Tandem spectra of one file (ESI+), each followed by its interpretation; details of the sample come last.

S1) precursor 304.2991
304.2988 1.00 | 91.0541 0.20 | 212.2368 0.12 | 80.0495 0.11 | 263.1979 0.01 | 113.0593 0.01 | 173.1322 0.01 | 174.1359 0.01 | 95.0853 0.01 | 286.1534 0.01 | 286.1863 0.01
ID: Benzododecinium, CCCCCCCCCCCC[N+](C)(C)Cc1ccccc1 or a close isomer (C21H38N, [M]+). Likely class: Benzene and substituted derivatives. Elutes at 10.3 min.
Candidates for C21H38N [M]+, with the chance of each: Benzododecinium, CCCCCCCCCCCC[N+](C)(C)Cc1ccccc1, p=0.94 | other, p=0.06
Peak assignments: 304.2988 = C21H38N+ precursor | 212.2368 = C14H30N+ | 91.0541 = C7H7+ | 80.0495 = C5H6N+

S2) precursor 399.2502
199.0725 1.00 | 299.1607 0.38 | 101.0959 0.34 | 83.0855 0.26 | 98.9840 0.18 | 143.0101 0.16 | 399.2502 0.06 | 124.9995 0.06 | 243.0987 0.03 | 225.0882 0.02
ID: Putatively Tri(butoxyethyl)phosphate (C18H39O7P, [M+H]+): CCCCOCCOP(=O)(OCCOCCCC)OCCOCCCC. Belongs to Organic acids and derivatives > Organic phosphoric acids and derivatives. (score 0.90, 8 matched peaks). Elutes at 10.4 min.
Peak assignments: 399.2502 = C18H40O7P+ precursor | 299.1607 = C12H28O6P+ (*OP(=O)(OCCOCCCC)OCCOCCCC) | 243.0987 = C8H20O6P+ | 225.0882 = C8H18O5P+ | 199.0725 = C6H16O5P+ | 143.0101 = C2H8O5P+ | 124.9995 = C2H6O4P+ | 101.0959 = C6H13O+ (*CCOCCCC) | 98.9840 = H4O4P+ | 83.0855 = C6H11+

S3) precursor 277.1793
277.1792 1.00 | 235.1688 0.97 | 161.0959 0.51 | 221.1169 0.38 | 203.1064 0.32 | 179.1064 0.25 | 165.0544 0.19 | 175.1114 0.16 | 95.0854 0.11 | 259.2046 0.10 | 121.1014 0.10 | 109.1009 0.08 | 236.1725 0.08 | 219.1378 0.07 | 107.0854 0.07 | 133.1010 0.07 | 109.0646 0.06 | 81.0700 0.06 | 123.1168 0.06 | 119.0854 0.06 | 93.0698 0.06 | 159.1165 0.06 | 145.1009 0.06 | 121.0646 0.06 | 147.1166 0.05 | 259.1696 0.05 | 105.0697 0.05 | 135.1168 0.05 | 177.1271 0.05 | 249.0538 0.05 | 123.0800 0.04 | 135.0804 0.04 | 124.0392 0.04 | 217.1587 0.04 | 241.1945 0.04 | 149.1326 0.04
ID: The ion is C17H25O3+. Elutes at 10.4 min.
Peak assignments: 277.1792 = C17H25O3+ precursor | 259.1696 = C17H23O2+ | 235.1688 = C15H23O2+ | 221.1169 = C13H17O3+ | 219.1378 = C14H19O2+ | 217.1587 = C15H21O+ | 203.1064 = C13H15O2+ | 179.1064 = C11H15O2+ | 177.1271 = C12H17O+ | 175.1114 = C12H15O+ | 165.0544 = C9H9O3+ | 161.0959 = C11H13O+ | 159.1165 = C12H15+ | 149.1326 = C11H17+ | 147.1166 = C11H15+ | 145.1009 = C11H13+ | 135.1168 = C10H15+ | 135.0804 = C9H11O+ | 133.1010 = C10H13+ | 123.1168 = C9H15+ | 123.0800 = C8H11O+ | 121.1014 = C9H13+ | 121.0646 = C8H9O+ | 119.0854 = C9H11+ | 109.1009 = C8H13+ | 109.0646 = C7H9O+ | 107.0854 = C8H11+ | 105.0697 = C8H9+ | 95.0854 = C7H11+ | 93.0698 = C7H9+ | 81.0700 = C6H9+

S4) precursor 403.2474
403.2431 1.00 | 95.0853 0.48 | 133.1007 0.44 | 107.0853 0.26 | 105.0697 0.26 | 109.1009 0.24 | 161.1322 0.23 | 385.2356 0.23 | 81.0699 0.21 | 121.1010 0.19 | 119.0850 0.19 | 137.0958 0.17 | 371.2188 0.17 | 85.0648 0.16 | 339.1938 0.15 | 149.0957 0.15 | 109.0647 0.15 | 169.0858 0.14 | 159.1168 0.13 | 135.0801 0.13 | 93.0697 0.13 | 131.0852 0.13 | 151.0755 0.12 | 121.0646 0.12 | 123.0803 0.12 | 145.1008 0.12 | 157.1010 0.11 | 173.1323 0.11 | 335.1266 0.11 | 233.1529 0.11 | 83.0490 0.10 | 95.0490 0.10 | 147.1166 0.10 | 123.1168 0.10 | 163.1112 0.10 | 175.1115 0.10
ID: No annotation. Elutes at 10.5 min.

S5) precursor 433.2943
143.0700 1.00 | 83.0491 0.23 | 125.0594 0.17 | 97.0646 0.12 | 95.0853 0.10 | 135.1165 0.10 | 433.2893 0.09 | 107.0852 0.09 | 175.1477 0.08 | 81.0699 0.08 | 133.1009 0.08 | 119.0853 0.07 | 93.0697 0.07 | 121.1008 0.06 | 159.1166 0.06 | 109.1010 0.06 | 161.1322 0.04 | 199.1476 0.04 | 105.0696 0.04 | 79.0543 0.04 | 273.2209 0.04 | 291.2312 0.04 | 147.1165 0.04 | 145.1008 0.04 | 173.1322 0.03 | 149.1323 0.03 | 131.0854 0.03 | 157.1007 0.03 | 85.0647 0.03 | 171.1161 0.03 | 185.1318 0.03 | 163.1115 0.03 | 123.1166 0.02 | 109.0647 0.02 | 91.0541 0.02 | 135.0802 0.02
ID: The ion is C26H41O5+. Elutes at 10.8 min.
Peak assignments: 433.2893 = C26H41O5+ precursor | 291.2312 = C19H31O2+ | 273.2209 = C19H29O+ | 199.1476 = C15H19+ | 175.1477 = C13H19+ | 161.1322 = C12H17+ | 159.1166 = C12H15+ | 143.0700 = C7H11O3+ | 135.1165 = C10H15+ | 133.1009 = C10H13+ | 125.0594 = C7H9O2+ | 121.1008 = C9H13+ | 119.0853 = C9H11+ | 109.1010 = C8H13+ | 107.0852 = C8H11+ | 105.0696 = C8H9+ | 97.0646 = C6H9O+ | 95.0853 = C7H11+ | 93.0697 = C7H9+ | 83.0491 = C5H7O+ | 81.0699 = C6H9+ | 79.0543 = C6H7+

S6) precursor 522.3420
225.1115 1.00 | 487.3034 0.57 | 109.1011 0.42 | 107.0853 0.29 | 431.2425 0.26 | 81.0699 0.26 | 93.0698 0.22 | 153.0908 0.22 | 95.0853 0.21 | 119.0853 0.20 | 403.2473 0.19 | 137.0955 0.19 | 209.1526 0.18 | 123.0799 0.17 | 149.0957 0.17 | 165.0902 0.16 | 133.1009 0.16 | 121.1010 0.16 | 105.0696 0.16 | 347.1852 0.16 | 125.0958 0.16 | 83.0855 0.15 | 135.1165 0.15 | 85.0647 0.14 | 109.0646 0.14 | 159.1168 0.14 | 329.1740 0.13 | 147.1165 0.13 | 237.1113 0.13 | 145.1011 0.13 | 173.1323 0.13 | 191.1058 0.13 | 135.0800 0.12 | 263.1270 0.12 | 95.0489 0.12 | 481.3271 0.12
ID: C29H48NO7+; most likely C29H44O7 as [M+NH4]+. No structure assigned. Elutes at 10.8 min.
Peak assignments: 487.3034 = C29H43O6+ | 403.2473 = C24H35O5+ | 347.1852 = C20H27O5+ | 263.1270 = C15H19O4+ | 237.1113 = C13H17O4+ | 225.1115 = C12H17O4+ | 209.1526 = C13H21O2+ | 191.1058 = C12H15O2+ | 173.1323 = C13H17+ | 165.0902 = C10H13O2+ | 159.1168 = C12H15+ | 153.0908 = C9H13O2+ | 149.0957 = C10H13O+ | 147.1165 = C11H15+ | 145.1011 = C11H13+ | 137.0955 = C9H13O+ | 135.1165 = C10H15+ | 135.0800 = C9H11O+ | 133.1009 = C10H13+ | 125.0958 = C8H13O+ | 123.0799 = C8H11O+ | 121.1010 = C9H13+ | 119.0853 = C9H11+ | 109.1011 = C8H13+ | 109.0646 = C7H9O+ | 107.0853 = C8H11+ | 105.0696 = C8H9+ | 95.0853 = C7H11+ | 95.0489 = C6H7O+ | 93.0698 = C7H9+ | 85.0647 = C5H9O+ | 83.0855 = C6H11+ | 81.0699 = C6H9+

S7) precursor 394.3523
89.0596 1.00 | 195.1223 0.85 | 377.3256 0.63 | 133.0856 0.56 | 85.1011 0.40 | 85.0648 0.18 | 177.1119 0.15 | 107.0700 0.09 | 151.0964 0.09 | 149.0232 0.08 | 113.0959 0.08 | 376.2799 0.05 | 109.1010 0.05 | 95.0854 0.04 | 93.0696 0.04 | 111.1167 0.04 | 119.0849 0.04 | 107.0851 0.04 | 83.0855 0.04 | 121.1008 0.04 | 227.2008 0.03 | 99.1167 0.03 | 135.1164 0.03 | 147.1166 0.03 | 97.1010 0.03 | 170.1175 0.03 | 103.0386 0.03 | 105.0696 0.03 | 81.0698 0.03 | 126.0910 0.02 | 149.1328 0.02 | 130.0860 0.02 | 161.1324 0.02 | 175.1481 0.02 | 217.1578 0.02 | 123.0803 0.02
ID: C21H48NO5+; most likely C21H44O5 as [M+NH4]+. No structure assigned. Likely class: Organooxygen compounds. Elutes at 10.9 min.
Candidates for C21H44O5 [M+NH4]+, with the chance of each: 2-[2-[2-(2-tridecoxyethoxy)ethoxy]ethoxy]ethanol, CCCCCCCCCCCCCOCCOCCOCCOCCO, p=0.39 | 2-[2-[2-[2-(11-methyldodecoxy)ethoxy]ethoxy]ethoxy]ethanol, CC(C)CCCCCCCCCCOCCOCCOCCOCCO, p=0.11 | CCCCCCCCCC(C)CCOCCOCCOCCOCCO (in silico), p=0.03 | other, p=0.47
Peak assignments: 377.3256 = C21H45O5+ | 195.1223 = C8H19O5+ | 151.0964 = C6H15O4+ | 113.0959 = C7H13O+ | 111.1167 = C8H15+ | 109.1010 = C8H13+ | 107.0700 = C4H11O3+ | 95.0854 = C7H11+ | 93.0696 = C7H9+ | 85.1011 = C6H13+ | 85.0648 = C5H9O+

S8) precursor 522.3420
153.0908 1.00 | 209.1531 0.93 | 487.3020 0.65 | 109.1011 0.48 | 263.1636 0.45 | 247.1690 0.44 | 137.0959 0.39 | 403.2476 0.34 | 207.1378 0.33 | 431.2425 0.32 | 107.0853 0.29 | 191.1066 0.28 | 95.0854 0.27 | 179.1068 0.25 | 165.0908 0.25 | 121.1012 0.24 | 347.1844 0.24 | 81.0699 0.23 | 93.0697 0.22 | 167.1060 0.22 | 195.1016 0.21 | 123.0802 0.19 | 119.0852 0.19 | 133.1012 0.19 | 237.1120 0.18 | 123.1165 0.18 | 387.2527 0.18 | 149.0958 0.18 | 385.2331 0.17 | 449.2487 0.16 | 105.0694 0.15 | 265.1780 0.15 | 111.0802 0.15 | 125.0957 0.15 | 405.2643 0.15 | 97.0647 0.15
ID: C29H48NO7+; most likely C29H44O7 as [M+NH4]+. No structure assigned. Elutes at 10.9 min.
Peak assignments: 405.2643 = C24H37O5+ | 403.2476 = C24H35O5+ | 387.2527 = C24H35O4+ | 347.1844 = C20H27O5+ | 263.1636 = C16H23O3+ | 247.1690 = C16H23O2+ | 237.1120 = C13H17O4+ | 209.1531 = C13H21O2+ | 207.1378 = C13H19O2+ | 195.1016 = C11H15O3+ | 191.1066 = C12H15O2+ | 179.1068 = C11H15O2+ | 167.1060 = C10H15O2+ | 165.0908 = C10H13O2+ | 153.0908 = C9H13O2+ | 149.0958 = C10H13O+ | 137.0959 = C9H13O+ | 133.1012 = C10H13+ | 125.0957 = C8H13O+ | 123.1165 = C9H15+ | 123.0802 = C8H11O+ | 121.1012 = C9H13+ | 119.0852 = C9H11+ | 111.0802 = C7H11O+ | 109.1011 = C8H13+ | 107.0853 = C8H11+ | 105.0694 = C8H9+ | 97.0647 = C6H9O+ | 95.0854 = C7H11+ | 93.0697 = C7H9+ | 81.0699 = C6H9+

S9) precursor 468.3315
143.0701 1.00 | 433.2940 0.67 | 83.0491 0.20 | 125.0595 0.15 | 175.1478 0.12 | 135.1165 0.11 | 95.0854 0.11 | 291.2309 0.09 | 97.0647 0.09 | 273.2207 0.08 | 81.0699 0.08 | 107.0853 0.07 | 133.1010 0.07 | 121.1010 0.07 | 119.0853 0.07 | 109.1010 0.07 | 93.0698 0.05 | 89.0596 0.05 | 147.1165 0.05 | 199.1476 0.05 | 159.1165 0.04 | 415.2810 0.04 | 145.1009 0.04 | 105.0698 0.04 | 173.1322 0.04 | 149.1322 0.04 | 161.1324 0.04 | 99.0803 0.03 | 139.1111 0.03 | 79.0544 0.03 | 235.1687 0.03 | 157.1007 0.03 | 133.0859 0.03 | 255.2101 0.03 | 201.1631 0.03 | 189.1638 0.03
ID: The ion is C26H46NO6+. Elutes at 10.9 min.
Peak assignments: 433.2940 = C26H41O5+ | 291.2309 = C19H31O2+ | 273.2207 = C19H29O+ | 199.1476 = C15H19+ | 175.1478 = C13H19+ | 173.1322 = C13H17+ | 159.1165 = C12H15+ | 147.1165 = C11H15+ | 145.1009 = C11H13+ | 143.0701 = C7H11O3+ | 135.1165 = C10H15+ | 133.1010 = C10H13+ | 125.0595 = C7H9O2+ | 121.1010 = C9H13+ | 119.0853 = C9H11+ | 109.1010 = C8H13+ | 107.0853 = C8H11+ | 105.0698 = C8H9+ | 97.0647 = C6H9O+ | 95.0854 = C7H11+ | 93.0698 = C7H9+ | 83.0491 = C5H7O+ | 81.0699 = C6H9+

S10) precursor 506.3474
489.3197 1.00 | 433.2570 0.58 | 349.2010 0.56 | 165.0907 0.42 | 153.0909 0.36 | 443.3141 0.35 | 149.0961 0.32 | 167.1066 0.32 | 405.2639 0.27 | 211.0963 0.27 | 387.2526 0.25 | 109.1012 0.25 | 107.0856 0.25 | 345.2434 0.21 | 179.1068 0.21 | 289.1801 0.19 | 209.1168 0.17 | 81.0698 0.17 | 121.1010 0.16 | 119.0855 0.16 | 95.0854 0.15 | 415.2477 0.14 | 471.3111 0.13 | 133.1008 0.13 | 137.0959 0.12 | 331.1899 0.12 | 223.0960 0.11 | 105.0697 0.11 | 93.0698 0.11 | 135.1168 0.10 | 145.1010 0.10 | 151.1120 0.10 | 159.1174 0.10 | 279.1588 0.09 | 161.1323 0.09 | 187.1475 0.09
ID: C29H48NO6+; most likely C29H44O6 as [M+NH4]+. No structure assigned. Elutes at 11.0 min.
Peak assignments: 489.3197 = C29H45O6+ | 471.3111 = C29H43O5+ | 443.3141 = C28H43O4+ | 433.2570 = C25H37O6+ | 405.2639 = C24H37O5+ | 387.2526 = C24H35O4+ | 349.2010 = C20H29O5+ | 331.1899 = C20H27O4+ | 289.1801 = C18H25O3+ | 279.1588 = C16H23O4+ | 223.0960 = C12H15O4+ | 211.0963 = C11H15O4+ | 209.1168 = C12H17O3+ | 187.1475 = C14H19+ | 179.1068 = C11H15O2+ | 167.1066 = C10H15O2+ | 165.0907 = C10H13O2+ | 161.1323 = C12H17+ | 159.1174 = C12H15+ | 153.0909 = C9H13O2+ | 151.1120 = C10H15O+ | 149.0961 = C10H13O+ | 145.1010 = C11H13+ | 137.0959 = C9H13O+ | 135.1168 = C10H15+ | 133.1008 = C10H13+ | 121.1010 = C9H13+ | 119.0855 = C9H11+ | 109.1012 = C8H13+ | 107.0856 = C8H11+ | 105.0697 = C8H9+ | 95.0854 = C7H11+ | 93.0698 = C7H9+ | 81.0698 = C6H9+

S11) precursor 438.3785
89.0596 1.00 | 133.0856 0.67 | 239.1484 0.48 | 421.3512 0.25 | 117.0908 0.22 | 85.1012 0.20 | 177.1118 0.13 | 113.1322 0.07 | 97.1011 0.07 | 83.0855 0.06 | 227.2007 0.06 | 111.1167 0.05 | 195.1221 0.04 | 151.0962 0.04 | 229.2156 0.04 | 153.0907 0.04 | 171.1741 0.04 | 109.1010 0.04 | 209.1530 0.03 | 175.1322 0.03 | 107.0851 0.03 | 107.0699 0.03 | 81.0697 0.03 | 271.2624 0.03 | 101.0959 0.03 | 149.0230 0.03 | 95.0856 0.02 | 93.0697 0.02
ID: C23H52NO6+; most likely C23H48O6 as [M+NH4]+. No structure assigned. Likely class: Organooxygen compounds. Elutes at 11.0 min.
Candidates for C23H48O6 [M+NH4]+, with the chance of each: 2-[2-[2-[2-(2-tridecoxyethoxy)ethoxy]ethoxy]ethoxy]ethanol, CCCCCCCCCCCCCOCCOCCOCCOCCOCCO, p=0.30 | other, p=0.70
Peak assignments: 421.3512 = C23H49O6+ | 239.1484 = C10H23O6+ | 227.2007 = C14H27O2+ | 195.1221 = C8H19O5+ | 151.0962 = C6H15O4+ | 117.0908 = C6H13O2+ | 113.1322 = C8H17+ | 111.1167 = C8H15+ | 97.1011 = C7H13+ | 85.1012 = C6H13+ | 83.0855 = C6H11+

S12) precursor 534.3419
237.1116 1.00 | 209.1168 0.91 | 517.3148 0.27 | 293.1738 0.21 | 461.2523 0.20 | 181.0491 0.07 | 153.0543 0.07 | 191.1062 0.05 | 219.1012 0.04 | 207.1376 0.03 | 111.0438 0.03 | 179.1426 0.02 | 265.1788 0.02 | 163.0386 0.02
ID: C30H48NO7+; most likely C30H44O7 as [M+NH4]+. No structure assigned. Elutes at 11.0 min.
Peak assignments: 517.3148 = C30H45O7+ | 461.2523 = C26H37O7+ | 293.1738 = C17H25O4+ | 237.1116 = C13H17O4+ | 209.1168 = C12H17O3+ | 191.1062 = C12H15O2+ | 181.0491 = C9H9O4+ | 153.0543 = C8H9O3+

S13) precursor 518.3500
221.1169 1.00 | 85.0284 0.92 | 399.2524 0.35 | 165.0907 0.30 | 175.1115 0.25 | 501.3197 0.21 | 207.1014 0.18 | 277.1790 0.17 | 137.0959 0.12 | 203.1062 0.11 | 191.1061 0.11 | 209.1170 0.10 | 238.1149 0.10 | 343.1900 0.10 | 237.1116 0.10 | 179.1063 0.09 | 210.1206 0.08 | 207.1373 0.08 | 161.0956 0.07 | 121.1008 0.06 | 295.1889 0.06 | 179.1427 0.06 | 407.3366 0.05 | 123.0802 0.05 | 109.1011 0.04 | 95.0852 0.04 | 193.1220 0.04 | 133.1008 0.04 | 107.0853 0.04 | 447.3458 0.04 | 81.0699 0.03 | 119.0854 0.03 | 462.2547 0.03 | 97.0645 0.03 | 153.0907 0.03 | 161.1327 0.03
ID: C30H48NO6+; most likely C30H44O6 as [M+NH4]+. No structure assigned. Elutes at 11.1 min.
Peak assignments: 501.3197 = C30H45O6+ | 399.2524 = C25H35O4+ | 343.1900 = C21H27O4+ | 295.1889 = C17H27O4+ | 277.1790 = C17H25O3+ | 237.1116 = C13H17O4+ | 221.1169 = C13H17O3+ | 209.1170 = C12H17O3+ | 207.1373 = C13H19O2+ | 207.1014 = C12H15O3+ | 203.1062 = C13H15O2+ | 193.1220 = C12H17O2+ | 191.1061 = C12H15O2+ | 179.1427 = C12H19O+ | 179.1063 = C11H15O2+ | 175.1115 = C12H15O+ | 165.0907 = C10H13O2+ | 161.0956 = C11H13O+ | 137.0959 = C9H13O+ | 133.1008 = C10H13+ | 123.0802 = C8H11O+ | 121.1008 = C9H13+ | 109.1011 = C8H13+ | 95.0852 = C7H11+ | 85.0284 = C4H5O2+

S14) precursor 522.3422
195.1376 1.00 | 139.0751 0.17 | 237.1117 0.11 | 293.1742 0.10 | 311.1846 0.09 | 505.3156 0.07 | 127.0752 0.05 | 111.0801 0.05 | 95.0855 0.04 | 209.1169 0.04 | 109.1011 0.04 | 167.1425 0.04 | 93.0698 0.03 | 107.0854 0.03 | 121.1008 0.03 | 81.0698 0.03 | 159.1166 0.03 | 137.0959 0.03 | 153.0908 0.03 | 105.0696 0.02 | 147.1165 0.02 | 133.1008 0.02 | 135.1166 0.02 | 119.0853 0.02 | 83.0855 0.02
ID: The ion is C29H48NO7+. Elutes at 11.1 min.
Peak assignments: 505.3156 = C29H45O7+ | 311.1846 = C17H27O5+ | 293.1742 = C17H25O4+ | 237.1117 = C13H17O4+ | 209.1169 = C12H17O3+ | 195.1376 = C12H19O2+ | 139.0751 = C8H11O2+ | 127.0752 = C7H11O2+ | 111.0801 = C7H11O+ | 109.1011 = C8H13+ | 95.0855 = C7H11+

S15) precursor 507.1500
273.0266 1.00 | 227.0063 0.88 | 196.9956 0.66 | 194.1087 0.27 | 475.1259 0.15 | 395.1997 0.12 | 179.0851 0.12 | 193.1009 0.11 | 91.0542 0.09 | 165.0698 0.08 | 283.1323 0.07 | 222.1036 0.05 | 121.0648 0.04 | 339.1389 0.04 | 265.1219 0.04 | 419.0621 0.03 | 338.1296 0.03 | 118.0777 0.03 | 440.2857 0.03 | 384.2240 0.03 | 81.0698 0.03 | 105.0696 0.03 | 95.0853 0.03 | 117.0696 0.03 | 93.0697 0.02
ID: Unassigned. Elutes at 11.2 min.

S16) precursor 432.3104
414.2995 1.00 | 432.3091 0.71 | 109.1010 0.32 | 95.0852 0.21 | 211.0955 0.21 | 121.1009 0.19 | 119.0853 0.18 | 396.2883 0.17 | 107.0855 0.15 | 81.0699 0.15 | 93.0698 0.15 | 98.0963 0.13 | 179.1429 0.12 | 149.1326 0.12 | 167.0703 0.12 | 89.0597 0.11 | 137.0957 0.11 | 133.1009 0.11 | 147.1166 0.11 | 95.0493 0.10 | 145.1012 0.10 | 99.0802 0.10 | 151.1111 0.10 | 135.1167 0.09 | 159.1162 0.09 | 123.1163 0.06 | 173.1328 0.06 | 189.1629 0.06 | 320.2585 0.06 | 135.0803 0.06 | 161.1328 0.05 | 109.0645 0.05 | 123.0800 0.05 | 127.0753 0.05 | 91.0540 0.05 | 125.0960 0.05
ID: The ion is C26H42NO4+. Elutes at 11.3 min.
Peak assignments: 432.3091 = C26H42NO4+ precursor | 414.2995 = C26H40NO3+ | 396.2883 = C26H38NO2+ | 320.2585 = C20H34NO2+ | 211.0955 = C11H15O4+ | 189.1629 = C14H21+ | 179.1429 = C12H19O+ | 173.1328 = C13H17+ | 167.0703 = C9H11O3+ | 161.1328 = C12H17+ | 159.1162 = C12H15+ | 151.1111 = C10H15O+ | 149.1326 = C11H17+ | 147.1166 = C11H15+ | 145.1012 = C11H13+ | 137.0957 = C9H13O+ | 135.1167 = C10H15+ | 135.0803 = C9H11O+ | 133.1009 = C10H13+ | 127.0753 = C7H11O2+ | 125.0960 = C8H13O+ | 123.1163 = C9H15+ | 123.0800 = C8H11O+ | 121.1009 = C9H13+ | 119.0853 = C9H11+ | 109.1010 = C8H13+ | 109.0645 = C7H9O+ | 107.0855 = C8H11+ | 99.0802 = C6H11O+ | 98.0963 = C6H12N+ | 95.0852 = C7H11+ | 95.0493 = C6H7O+ | 93.0698 = C7H9+ | 91.0540 = C7H7+ | 81.0699 = C6H9+

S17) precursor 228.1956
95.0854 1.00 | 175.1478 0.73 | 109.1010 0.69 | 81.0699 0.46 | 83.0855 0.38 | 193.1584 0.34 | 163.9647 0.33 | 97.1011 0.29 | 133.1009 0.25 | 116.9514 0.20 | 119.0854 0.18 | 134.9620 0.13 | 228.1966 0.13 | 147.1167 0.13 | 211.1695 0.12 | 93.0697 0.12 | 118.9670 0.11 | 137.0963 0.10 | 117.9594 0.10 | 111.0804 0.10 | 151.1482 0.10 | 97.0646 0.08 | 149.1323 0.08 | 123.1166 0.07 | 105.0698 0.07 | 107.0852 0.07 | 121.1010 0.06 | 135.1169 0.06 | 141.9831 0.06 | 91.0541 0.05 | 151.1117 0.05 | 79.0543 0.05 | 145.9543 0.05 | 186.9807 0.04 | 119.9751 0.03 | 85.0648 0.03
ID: The ion is C13H26NO2+. Likely class: Fatty Acyls. Elutes at 11.4 min.
Peak assignments: 228.1966 = C13H26NO2+ precursor | 211.1695 = C13H23O2+ | 193.1584 = C13H21O+ | 175.1478 = C13H19+ | 151.1482 = C11H19+ | 151.1117 = C10H15O+ | 149.1323 = C11H17+ | 147.1167 = C11H15+ | 135.1169 = C10H15+ | 133.1009 = C10H13+ | 123.1166 = C9H15+ | 121.1010 = C9H13+ | 119.0854 = C9H11+ | 111.0804 = C7H11O+ | 109.1010 = C8H13+ | 107.0852 = C8H11+ | 105.0698 = C8H9+ | 97.1011 = C7H13+ | 97.0646 = C6H9O+ | 95.0854 = C7H11+ | 93.0697 = C7H9+ | 91.0541 = C7H7+ | 83.0855 = C6H11+ | 81.0699 = C6H9+ | 79.0543 = C6H7+

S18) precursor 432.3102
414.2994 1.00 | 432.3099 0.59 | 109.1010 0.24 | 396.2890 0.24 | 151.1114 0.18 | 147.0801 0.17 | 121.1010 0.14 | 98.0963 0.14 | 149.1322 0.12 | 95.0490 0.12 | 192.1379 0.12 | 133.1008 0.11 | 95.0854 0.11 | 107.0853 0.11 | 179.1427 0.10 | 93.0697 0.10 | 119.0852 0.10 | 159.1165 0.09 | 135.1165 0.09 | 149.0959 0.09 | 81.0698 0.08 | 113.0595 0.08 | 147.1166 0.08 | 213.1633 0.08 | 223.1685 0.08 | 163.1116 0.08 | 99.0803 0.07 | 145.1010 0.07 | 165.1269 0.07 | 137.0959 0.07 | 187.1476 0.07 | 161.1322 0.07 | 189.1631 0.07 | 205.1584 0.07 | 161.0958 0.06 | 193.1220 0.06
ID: The ion is C26H42NO4+. Elutes at 11.4 min.
Peak assignments: 432.3099 = C26H42NO4+ precursor | 414.2994 = C26H40NO3+ | 396.2890 = C26H38NO2+ | 223.1685 = C14H23O2+ | 213.1633 = C16H21+ | 205.1584 = C14H21O+ | 193.1220 = C12H17O2+ | 192.1379 = C12H18NO+ | 189.1631 = C14H21+ | 187.1476 = C14H19+ | 179.1427 = C12H19O+ | 165.1269 = C11H17O+ | 163.1116 = C11H15O+ | 161.1322 = C12H17+ | 161.0958 = C11H13O+ | 159.1165 = C12H15+ | 151.1114 = C10H15O+ | 149.1322 = C11H17+ | 149.0959 = C10H13O+ | 147.1166 = C11H15+ | 147.0801 = C10H11O+ | 145.1010 = C11H13+ | 137.0959 = C9H13O+ | 135.1165 = C10H15+ | 133.1008 = C10H13+ | 121.1010 = C9H13+ | 119.0852 = C9H11+ | 113.0595 = C6H9O2+ | 109.1010 = C8H13+ | 107.0853 = C8H11+ | 99.0803 = C6H11O+ | 98.0963 = C6H12N+ | 95.0854 = C7H11+ | 95.0490 = C6H7O+ | 93.0697 = C7H9+ | 81.0698 = C6H9+
